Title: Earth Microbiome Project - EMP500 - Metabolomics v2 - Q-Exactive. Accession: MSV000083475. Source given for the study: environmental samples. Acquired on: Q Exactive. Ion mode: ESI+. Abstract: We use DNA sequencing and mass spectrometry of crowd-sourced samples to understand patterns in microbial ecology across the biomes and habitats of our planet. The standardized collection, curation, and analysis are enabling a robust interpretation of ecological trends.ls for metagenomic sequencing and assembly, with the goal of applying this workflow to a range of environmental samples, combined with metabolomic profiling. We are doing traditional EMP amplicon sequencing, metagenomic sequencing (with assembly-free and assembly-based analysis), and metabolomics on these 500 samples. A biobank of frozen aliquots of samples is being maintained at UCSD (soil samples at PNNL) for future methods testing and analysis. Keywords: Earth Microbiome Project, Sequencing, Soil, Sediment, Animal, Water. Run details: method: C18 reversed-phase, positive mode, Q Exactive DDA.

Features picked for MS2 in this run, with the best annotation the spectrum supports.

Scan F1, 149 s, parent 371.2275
87.0441:3 89.0597:100[C4H9O2+] 107.0701:3 131.0702:1 133.0858:47[C6H13O3+] 177.1119:11[C8H17O4+] 371.2320:1
-> Composition C16H35O9+; not identified further. Estimated probability 0.99.

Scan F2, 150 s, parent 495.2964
56.0500:5[C3H6N+] 58.0655:4[C3H8N+] 72.0810:3[C4H10N+] 84.0808:17[C5H10N+] 98.0963:9[C6H12N+] 100.0756:25[C5H10NO+] 110.0962:4[C7H12N+] 112.1120:31[C7H14N+] 113.0707:5[C5H9N2O+] 129.1386:8[C7H17N2+] 155.1178:21[C8H15N2O+] 171.1484:4[C9H19N2O+] 213.0909:7[C14H13O2+] 225.0909:13[C15H13O2+] 253.0859:7[C16H13O3+] 271.0965:9[C16H15O4+] 350.1762:6[C22H24NO3+] 421.2113:9[C25H29N2O4+ loss of C3H10N2] 452.2541:9[C26H34N3O4+ loss of C2H5N] 466.2693:24[C27H36N3O4+ loss of CH3N] 478.2693:9[C28H36N3O4+ loss of NH3] 495.2962:100[C28H39N4O4+ (precursor)]
-> Likely formula C28H38N4O4 ([M+H]+, ion C28H39N4O4+). Estimated probability 0.99.
Candidates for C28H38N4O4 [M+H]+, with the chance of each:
  O=C1CC2NCCCNCCCCN(CCCN1)C(=O)CCc1ccc(O)c(c1)Oc1ccc2cc1 (in silico) (18%)
  none of these (82%)

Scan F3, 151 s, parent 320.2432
59.0496:19[C3H7O+] 70.0654:6[C4H8N+] 86.0965:100[C5H12N+] 101.0759:2 112.0865:2 117.0909:2 121.0647:2 146.1174:39[C7H16NO2+] 190.1219:3 214.0103:2 320.2430:45[C16H34NO5+ (precursor)]
-> Best ion formula, uncertain: C16H34NO5+. Another ion of the same compound would help confirm this. Estimated probability 0.61.

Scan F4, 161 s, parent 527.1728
205.8283:5 233.0785:10[C11H14NaO4+] 317.0838:51[C11H18NaO9+] 446.1834:6 527.1725:100[C22H32NaO13+ (precursor)]
-> Composition C22H32NaO13+; not identified further. Estimated probability 0.96.
Candidates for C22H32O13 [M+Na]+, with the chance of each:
  COc1cc(C=CCO)cc(OC)c1OC1OC(CO)C(O)C(O)C1OC1OCC(O)(CO)C1O (22%)
  COc1cc(C=CCO)cc(OC)c1OC1OC(COC2OCC(O)(CO)C2O)C(O)C(O)C1O (7%)
  COc1cc(C=CCO)cc(OC)c1OC1OCC(O)(COC2OC(CO)C(O)C(O)C2O)C1O (6%)
  COc1cc(C=CCO)cc(OC2OC(CO)C(O)C(O)C2OC2OCC(O)(CO)C2O)c1OC (6%)
  none of these (59%)

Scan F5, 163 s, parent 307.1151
70.0652:2 87.0441:1 93.0704:1 109.0649:2 119.0849:2 123.0803:2 165.0922:2 169.0488:2[C8H9O4+] 217.0481:2 232.0704:53[C11H13NaO4+•] 271.1315:2 276.0960:5 289.1402:5 307.1147:100[C14H20NaO6+ (precursor)]
-> Likely formula C14H20O6 ([M+Na]+, ion C14H20NaO6+). Estimated probability 0.97.
Candidates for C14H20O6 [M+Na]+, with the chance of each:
  COc1cc(C=CCO)cc(OC)c1OC(CO)CO (48%)
  none of these (52%)

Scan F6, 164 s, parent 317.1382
91.0542:10[C7H7+] 119.0490:9[C8H7O+] 121.0647:12[C8H9O+] 123.0440:14[C7H7O2+] 129.0697:13[C10H9+] 137.0596:100[C8H9O2+] 147.0438:14[C9H7O2+] 147.0805:8[C10H11O+] 149.0598:32[C9H9O2+] 151.0753:84[C9H11O2+] 157.0648:12[C11H9O+] 175.0753:44[C11H11O2+] 213.0914:9[C14H13O2+] 221.0601:10[C15H9O2+ loss of C3H12O3] 221.0965:10[C16H13O+ loss of C2H8O4] 241.0854:8[C15H13O3+ loss of C3H8O2] 253.0855:12[C16H13O3+ loss of C2H8O2] 253.1221:11[C17H17O2+ loss of CH2O2 + H2O] 258.0886:7 271.0965:34[C16H15O4+ loss of C2H6O] 273.1123:15[C16H17O4+ loss of C2H4O] 299.1274:14[C18H19O4+ loss of H2O]
-> Likely formula C18H20O5 ([M+H]+, ion C18H21O5+). Estimated probability 0.96.

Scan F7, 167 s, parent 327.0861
70.0655:1 119.0492:2 123.0440:15[C7H7O2+] 147.0438:18[C9H7O2+] 151.0388:1 163.0389:16[C9H7O3+] 165.0547:5[C9H9O3+] 175.0389:100[C10H7O3+] 176.0467:1 177.0544:8[C10H9O3+] 187.0389:2 189.0545:10[C11H9O3+] 205.0495:17[C11H9O4+] 217.0494:7[C12H9O4+] 237.1599:2 291.2058:2 309.0756:6[C18H13O5+ loss of H2O] 309.2175:4 327.0861:40[C18H15O6+ (precursor)]
-> Composition C18H15O6+; not identified further. Estimated probability 1.00.

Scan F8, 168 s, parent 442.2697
72.0810:43[C4H10N+] 84.0809:1 107.0491:13[C7H7O+] 112.1120:4 149.0593:6[C9H9O2+] 205.1333:18[C12H17N2O+] 206.1174:100[C12H16NO2+] 207.1216:1 220.1328:8[C13H18NO2+] 223.1435:3 276.2065:7[C16H26N3O+] 277.1909:8[C16H25N2O2+] 294.2170:6[C16H28N3O2+] 425.2427:7[C25H33N2O4+ loss of NH3] 442.2697:52[C25H36N3O4+ (precursor)]
-> Likely formula C25H35N3O4 ([M+H]+, ion C25H36N3O4+). Estimated probability 0.97.
Candidates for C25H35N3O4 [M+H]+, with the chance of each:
  NCCCCN(CCCNC(=O)CCc1ccc(O)cc1)C(=O)CCc1ccc(O)cc1 (in silico) (17%)
  O=C(CCc1ccc(O)cc1)NCCCCNCCCNC(=O)CCc1ccc(O)cc1 (in silico) (3%)
  none of these (80%)

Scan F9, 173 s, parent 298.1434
70.0655:2 91.0541:3 93.0700:8[C7H9+] 103.0543:2 107.0491:9[C7H7O+] 121.0647:94[C8H9O+] 146.0598:2 161.0596:8[C10H9O2+] 174.0914:3 178.0861:54[C10H12NO2+] 211.0758:1 243.1014:9[C15H15O3+ loss of C3H5N] 298.1436:100[C18H20NO3+ (precursor)]
-> Composition C18H20NO3+; not identified further. Estimated probability 0.99.

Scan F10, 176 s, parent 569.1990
151.9343:1 177.0511:1 189.0510:1 205.0470:100[C9H10NaO4+] 304.6662:1 345.8743:1 562.3932:1 569.1985:25[C28H34NaO11+ (precursor)]
-> Likely formula C28H34O11 ([M+Na]+, ion C28H34NaO11+). Estimated probability 0.96.

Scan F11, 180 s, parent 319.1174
62.9801:1 70.0654:2 111.0442:1 121.0645:2 134.1623:1 137.0596:5[C8H9O2+] 143.0843:2 144.0808:2 149.0597:38[C9H9O2+] 151.0390:63[C8H7O3+] 151.0757:4[C9H11O2+] 174.1028:2 177.0545:100[C10H9O3+] 181.0651:4[C13H9O+] 209.0589:2 213.0909:5[C14H13O2+] 241.0861:5[C15H13O3+ loss of C2H6O3] 269.0804:2 273.1117:11[C16H17O4+ loss of CH2O2] 301.1073:6[C17H17O5+ loss of H2O] 319.1177:17[C17H19O6+ (precursor)]
-> Likely formula C17H18O6 ([M+H]+, ion C17H19O6+). Estimated probability 1.00.
Candidates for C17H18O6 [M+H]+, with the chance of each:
  COc1cc(C(=O)C(CO)c2ccc(O)c(OC)c2)ccc1O (41%)
  Erone, COc1cc(C(=O)C(CO)Oc2ccccc2OC)ccc1O (18%)
  COc1ccc(C(=O)C(O)Cc2ccc(O)c(OC)c2)c(O)c1 (7%)
  COc1ccc(O)c(C(=O)C(CO)c2ccc(OC)c(O)c2)c1 (4%)
  none of these (30%)

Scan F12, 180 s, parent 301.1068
121.0645:1 137.0596:7[C8H9O2+] 149.0596:38[C9H9O2+] 151.0390:21[C8H7O3+] 151.0747:1 153.0544:2 153.0673:3 161.0599:1 171.0763:3 177.0545:100[C10H9O3+] 181.0493:4 181.0647:4 195.0803:1[C14H11O+] 209.0598:3 213.0912:4[C14H13O2+ loss of C3H4O3] 241.0861:6[C15H13O3+ loss of C2H4O2] 268.0731:1 269.0807:2[C16H13O4+ loss of CH4O] 271.0954:1 273.1118:5 283.0975:2 301.1066:20[C17H17O5+ (precursor)]
-> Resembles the [M+H]+ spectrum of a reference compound (COc1ccc2c(c1)C(=O)CC(c1ccccc1)O2, m/z 255.1016); the precursor differs by +CH2O2. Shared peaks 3, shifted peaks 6. That gives C17H16O5 ([M+H]+). The scaffold is a hypothesis.

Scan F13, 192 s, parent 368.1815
136.0501:2 148.0503:6[C7H6N3O+] 218.1286:42[C12H16N3O+] 236.1392:100[C12H18N3O2+] 350.2007:1 368.1786:1[C17H26N3O6+ (precursor)]
-> Likely formula C17H25N3O6 ([M+H]+, ion C17H26N3O6+). Likely class: Pyrimidine nucleosides. Estimated probability 0.97.
Candidates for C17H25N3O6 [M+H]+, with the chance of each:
  CCCCCC(O)c1cnc2ccn(C3OC(CO)C(O)C3O)c(=O)n12 (in silico) (15%)
  none of these (85%)

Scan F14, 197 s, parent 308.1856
93.0698:2 121.0647:100[C8H9O+] 148.0755:24[C9H10NO+] 150.0913:2 152.0566:6 188.1279:1 194.0810:28[C10H12NO3+] 308.1828:5[C17H26NO4+ (precursor)]
-> Composition C17H26NO4+; not identified further. Estimated probability 0.99.

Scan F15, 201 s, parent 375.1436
73.0286:100[C3H5O2+] 137.0595:93[C8H9O2+] 149.0599:27[C9H9O2+] 151.0753:15[C9H11O2+] 161.0595:75[C10H9O2+] 167.0700:15[C9H11O3+] 191.0699:14[C11H11O3+] 225.0905:15[C15H13O2+] 241.0859:16[C15H13O3+] 253.0858:100[C16H13O3+] 258.0888:13[C15H14O4+•] 270.0873:35 273.1121:43[C16H17O4+] 285.1121:54[C17H17O4+ loss of C3H6O3] 299.0899:24 311.0917:56[C18H15O5+ loss of C2H8O2] 315.0855:13[C17H15O6+ loss of C3H8O] 325.1071:27[C19H17O5+ loss of CH6O2] 339.1218:13[C20H19O5+ loss of 2 H2O] 345.1320:22[C19H21O6+ loss of CH2O] 357.1328:68[C20H21O6+ loss of H2O] 375.1424:19[C20H23O7+ (precursor)]
-> Composition C20H23O7+; not identified further. Estimated probability 0.99.

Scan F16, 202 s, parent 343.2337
70.0654:10[C4H8N+] 71.0493:4[C4H7O+] 93.0699:6[C7H9+] 95.0854:15[C7H11+] 109.1011:9[C8H13+] 112.0869:8[C5H10N3+] 113.0594:4[C6H9O2+] 119.0854:8[C9H11+] 130.0862:12[C6H12NO2+] 137.0960:13[C9H13O+] 151.0392:4[C8H7O3+] 155.1065:54[C9H15O2+] 172.1079:39[C7H14N3O2+] 181.0493:27[C9H9O4+] 191.0335:4 211.1073:4[C10H15N2O3+] 283.2012:6[C15H27N2O3+ loss of CH4N2O] 284.1850:10[C15H26NO4+ loss of CH5N3] 308.1965:6[C16H26N3O3+ loss of H2O + NH3] 325.2229:6[C16H29N4O3+ loss of H2O] 326.2072:7[C16H28N3O4+ loss of NH3] 343.2336:100[C16H31N4O4+ (precursor)]
-> Likely formula C16H30N4O4 ([M+H]+, ion C16H31N4O4+). Likely class: Carboxylic acids and derivatives. Estimated probability 0.92.

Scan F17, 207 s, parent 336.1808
130.0650:43[C9H8N+] 131.0491:2 146.0964:4[C10H12N+] 158.9285:2 173.7866:2 176.0704:100[C10H10NO2+] 179.0009:5 180.0885:3 192.1032:2 197.0120:13 215.0226:5 222.0753:19[C11H12NO4+] 227.9623:2 238.1328:2 267.0538:11 285.0671:2 290.1741:10[C17H24NO3+ loss of CH2O2] 295.0486:6 300.1974:2 318.1710:3 336.1812:10[C18H26NO5+ (precursor)]
-> Likely formula C18H25NO5 ([M+H]+, ion C18H26NO5+). Estimated probability 0.95.
Candidates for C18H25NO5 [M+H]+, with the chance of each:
  CCCCCC(=O)CC(NC(Cc1ccccc1)C(=O)O)C(=O)O (in silico) (17%)
  none of these (83%)

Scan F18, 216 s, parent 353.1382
70.0653:6 79.0545:8[C6H7+] 107.0491:20[C7H7O+] 107.0858:7[C8H11+] 151.0734:7 167.0701:100[C9H11O3+] 171.1171:6[C13H15+] 191.0703:66[C11H11O3+] 199.0753:16[C13H11O2+] 233.0957:15[C17H13O+] 237.0995:9 261.0908:18[C18H13O2+ loss of C3H8O3] 289.0850:31[C19H13O3+ loss of C2H8O2] 290.0944:9 293.1171:17[C19H17O3+ loss of C2H4O2] 306.0879:7 317.2160:7 321.1119:47[C20H17O4+ loss of CH4O] 322.1216:6 335.1828:9 335.2307:23 353.1383:53[C21H21O5+ (precursor)]
-> Best ion formula, uncertain: C21H21O5+. Estimated probability 0.70.

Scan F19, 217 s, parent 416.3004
60.0812:16[C3H10N+] 70.0655:6[C4H8N+] 71.0493:8[C4H7O+] 81.0701:8[C6H9+] 83.9455:4 85.0285:37[C4H5O2+] 85.0332:6 95.0856:9[C7H11+] 99.0438:5[C5H7O2+] 107.0853:10[C8H11+] 109.1011:10[C8H13+] 121.1010:8[C9H13+] 123.1169:12[C9H15+] 125.0962:9[C8H13O+] 143.1066:7[C8H15O2+] 149.1318:10[C11H17+] 167.0704:10[C9H11O3+] 237.1828:4 288.3103:4 321.2078:4 352.3270:4 416.3002:100[C22H42NO6+ (precursor)]
-> Fragments are those of a acylcarnitine. Mass fits CAR 15:1;O2, C22H41NO6, as [M+H]+. The places of the oxygens and of any double bond are not determined.

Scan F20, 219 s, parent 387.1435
105.0698:13[C8H9+] 106.0413:9 107.0493:6[C7H7O+] 121.0647:13[C8H9O+] 131.0492:16[C9H7O+] 132.0570:8 133.0647:38[C9H9O+] 135.0439:8[C8H7O2+] 137.0597:7[C8H9O2+] 149.0596:71[C9H9O2+] 160.0520:7 161.0595:41[C10H9O2+] 163.0386:9[C9H7O3+] 167.0702:21[C9H11O3+] 177.0545:100[C10H9O3+] 179.0702:18[C10H11O3+] 191.0699:18[C11H11O3+] 192.0779:42[C11H12O3+•] 193.0491:7[C10H9O4+] 207.0651:21[C11H11O4+] 215.0698:10[C13H11O3+] 337.1062:8[C20H17O5+ loss of CH6O2]
-> Composition C21H23O7+; not identified further. Estimated probability 1.00.

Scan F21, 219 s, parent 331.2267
81.0700:14[C6H9+] 93.0698:22[C7H9+] 105.0699:14[C8H9+] 107.0854:22[C8H11+] 119.0852:17[C9H11+] 121.1011:16[C9H13+] 131.0855:17[C10H11+] 133.1012:19[C10H13+] 135.1168:30[C10H15+] 143.0854:14[C11H11+] 145.1006:20[C11H13+] 147.1166:15[C11H15+] 157.1010:18[C12H13+] 159.1169:23[C12H15+] 171.1169:14[C13H15+] 173.1318:13[C13H17+] 219.1381:21 253.1942:18[C19H25+ loss of C2H6O3] 277.1939:19 295.2053:25[C21H27O+ loss of 2 H2O] 313.2158:100[C21H29O2+ loss of H2O] 331.2269:49[C21H31O3+ (precursor)]
-> Level 3: related to the [M+H]+ ion of 9-acetyl-17-hydroxy-10,14-dimethyl-20-oxahexacyclo[11.9.0.0<2,10>.0<4,9>.0<14, 19>.0<19,21>]docosane, CC(=O)C12CCCCC1CC1C3CC4OC45CC(O)CCC5(C)C3CCC12C, with -C4H8 (-56.0626 Da). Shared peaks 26, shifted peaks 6. So [M+H]+ of C21H30O3. The link is tentative.

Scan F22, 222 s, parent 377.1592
99.0440:24[C5H7O2+] 109.0648:25[C7H9O+] 119.0491:20[C8H7O+] 123.0802:21[C8H11O+] 125.0960:51[C8H13O+] 131.0491:64[C9H7O+] 135.0801:20[C9H11O+] 137.0595:41[C8H9O2+] 147.0435:30[C9H7O2+] 149.0600:22[C9H9O2+] 151.0389:83[C8H7O3+] 151.0751:52[C9H11O2+] 153.0542:23[C8H9O3+] 162.0673:50[C10H10O2+•] 163.0753:53[C10H11O2+] 177.0544:22[C10H9O3+] 178.0622:45[C10H10O3+•] 179.0701:100[C10H11O3+] 181.0494:24[C9H9O4+] 196.0732:26[C10H12O4+•] 197.0802:29[C10H13O4+] 327.1221:85[C19H19O5+ loss of CH6O2]
-> Composition C20H25O7+; not identified further. Estimated probability 1.00.
Candidates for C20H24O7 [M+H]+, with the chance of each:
  COc1cc(C(O)C(CO)Oc2ccc(C=CCO)cc2OC)ccc1O (11%)
  none of these (89%)

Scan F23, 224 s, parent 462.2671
81.0699:10[C6H9+] 119.0854:9[C9H11+] 126.0218:100[C2H8NO3S+] 133.1013:10[C10H13+] 145.1011:10[C11H13+] 147.1166:9[C11H15+] 157.1013:12[C12H13+] 159.1168:16[C12H15+] 171.1169:8[C13H15+] 185.1322:13[C14H17+] 199.1476:20[C15H19+] 208.0636:35[C7H14NO4S+] 209.1323:35[C16H17+] 213.1637:12[C16H21+] 225.1641:9[C17H21+] 227.1430:35[C16H19O+] 227.1780:16 241.1942:12[C18H25+] 295.2403:10 319.2419:50[C24H31+] 337.2523:95[C24H33O+] 462.2665:99[C26H40NO4S+ (precursor)]
-> Best ion formula, uncertain: C26H40NO4S+. Estimated probability 0.64.

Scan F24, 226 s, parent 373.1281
93.0698:6[C7H9+] 107.0854:6[C8H11+] 109.0649:7[C7H9O+] 121.0648:7[C8H9O+] 125.0957:6[C8H13O+] 130.0650:19 137.0597:41[C8H9O2+] 151.0387:13[C8H7O3+] 163.0747:7[C10H11O2+] 175.0757:12[C11H11O2+] 177.0544:31[C10H9O3+] 191.0704:7[C11H11O3+] 203.0703:8[C12H11O3+] 251.0704:16[C16H11O3+] 253.0850:11[C16H13O3+] 277.0851:30[C18H13O3+ loss of C2H8O4] 285.1120:70[C17H17O4+ loss of C3H4O3] 295.0970:26[C18H15O4+ loss of C2H6O3] 309.1115:12[C19H17O4+ loss of CH2O2 + H2O] 311.0901:8 327.1199:12 373.1268:100[C20H21O7+ (precursor)]
-> Composition C20H21O7+; not identified further. Estimated probability 0.99.

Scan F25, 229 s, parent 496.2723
95.0854:8[C7H11+] 126.0219:48[C2H8NO3S+] 145.1012:8[C11H13+] 157.1012:12[C12H13+] 183.1169:8[C14H15+] 184.0734:8 185.1322:8[C14H17+] 197.1320:7[C15H17+] 199.1479:18[C15H19+] 209.1320:17[C16H17+] 211.1479:8[C16H19+] 225.1632:8[C17H21+] 227.1429:29[C16H19O+] 235.1480:21[C18H19+] 253.1587:21[C18H21O+] 307.2418:13[C23H31+] 317.2262:41[C24H29+] 335.2367:100[C24H31O+] 353.2473:36[C24H33O2+] 460.2513:28[C26H38NO4S+ loss of 2 H2O] 478.2613:30[C26H40NO5S+ loss of H2O] 496.2705:15[C26H42NO6S+ (precursor)]
-> Composition C26H42NO6S+; not identified further. Estimated probability 1.00.
